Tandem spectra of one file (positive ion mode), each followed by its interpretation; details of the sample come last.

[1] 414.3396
[105.071, 11] / [107.086, 15] C8H11+ / [114.092, 31] C6H12NO+ / [118.087, 14] / [119.086, 11] / [121.102, 16] / [124.110, 21] / [126.127, 38] C8H16N+ / [135.115, 15] / [147.116, 19] C11H15+ / [149.094, 12] / [149.133, 28] C11H17+ / [151.112, 11] / [159.119, 18] / [161.094, 14] / [161.132, 262] C12H17+ / [162.135, 38] / [201.162, 18] / [213.162, 23] / [253.197, 35] / [254.195, 12] / [271.204, 295] C19H27O+ / [272.206, 50] / [273.221, 24] C19H29O+ / [396.324, 247] C27H42NO+ / [397.329, 66] / [398.334, 17] / [414.335, 999] C27H44NO2+ precursor
Call: Composition C27H44NO2+; not identified further. Possibly formed in the source. RT = 5.1 min

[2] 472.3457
[131.085, 93] C10H11+ / [135.116, 50] C10H15+ / [140.108, 46] C8H14NO+ / [145.103, 50] / [149.096, 182] C10H13O+ / [159.117, 79] C12H15+ / [161.132, 338] C12H17+ / [162.135, 45] / [163.112, 90] C11H15O+ / [199.148, 49] C15H19+ / [201.163, 63] C15H21+ / [205.160, 57] / [213.161, 56] / [215.149, 43] / [253.195, 72] C19H25+ / [255.209, 109] C19H27+ / [271.205, 999] C19H27O+ / [272.208, 154] / [273.221, 136] C19H29O+ / [383.293, 187] C26H39O2+ / [384.297, 59] / [394.309, 118] C27H40NO+ / [395.310, 98] / [412.318, 687] C27H42NO2+ / [413.323, 230] / [414.335, 204] C27H44NO2+ / [454.333, 79] / [455.333, 45]
Call: Composition C29H46NO4+; not identified further. Likely class: Steroids and steroid derivatives. RT = 5.1 min

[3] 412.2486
[109.099, 33] / [111.113, 33] / [114.067, 33] / [133.102, 33] / [149.087, 35] / [155.010, 53] C3H8O5P+ / [173.132, 55] C13H17+ / [179.103, 31] / [199.152, 41] / [207.088, 37] / [215.200, 31] / [223.091, 39] / [226.258, 39] / [235.118, 31] / [240.230, 147] / [253.200, 32] / [255.062, 38] / [271.225, 999] C16H31O3+ / [272.232, 66] / [273.046, 33] / [287.145, 35] / [331.198, 31] / [339.217, 44] / [409.155, 143] / [410.164, 429] / [410.230, 64] / [410.297, 67]
Call: lysophosphatidylethanolamine; LPE 13:0; C18H38NO7P; [M+H]+. RT = 5.3 min

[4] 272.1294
[98.062, 27] / [115.053, 209] C9H7+ / [135.043, 363] C8H7O2+ / [136.047, 47] / [137.083, 33] / [143.048, 223] C10H7O+ / [152.079, 26] / [159.046, 52] / [160.052, 29] / [171.045, 205] / [172.046, 94] / [173.059, 47] C11H9O2+ / [175.075, 23] / [181.069, 25] / [189.055, 24] / [201.054, 999] C12H9O3+ / [202.055, 180] / [203.063, 28] / [204.106, 35] / [255.258, 22] / [272.127, 82] C16H18NO3+ precursor
Call: [M+H]+, C16H17NO3, O=C(C=CC=Cc1ccc2c(c1)OCO2)N1CCCC1, Piperyline [level 2]. RT = 5.2 min

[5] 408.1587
[206.083, 68] / [207.089, 26] / [235.088, 38] / [263.081, 999] C16H11N2O2+ / [264.083, 179] / [281.092, 227] C16H13N2O3+ / [282.096, 49] / [291.077, 73] / [309.087, 191] C17H13N2O4+ / [310.088, 32] / [408.154, 23] C22H22N3O5+ precursor
Call: C22H22N3O5+; most likely C22H21N3O5 as [M+H]+. No structure assigned. RT = 5.1 min.
Ranked candidates for C22H21N3O5 [M+H]+: CC(C)C(NC(=O)c1cc2c([nH]c3ccccc32)c(-c2ccc(CO)o2)n1)C(=O)O (in silico) (0.23); other (0.77)

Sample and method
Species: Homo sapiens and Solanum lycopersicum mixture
Instrument: maXis
Study design: Benchmark dataset of defined mixtures of four extracts (NIST human serum, two human fecal samples, tomato seedling) at different ratios, run in triplicate. Three chromatographic conditions were run on a qTOF to test ordination methods.
Serum percent: 0
Extract: 70/30 methanol/water, SPE Oasis HLB
Material: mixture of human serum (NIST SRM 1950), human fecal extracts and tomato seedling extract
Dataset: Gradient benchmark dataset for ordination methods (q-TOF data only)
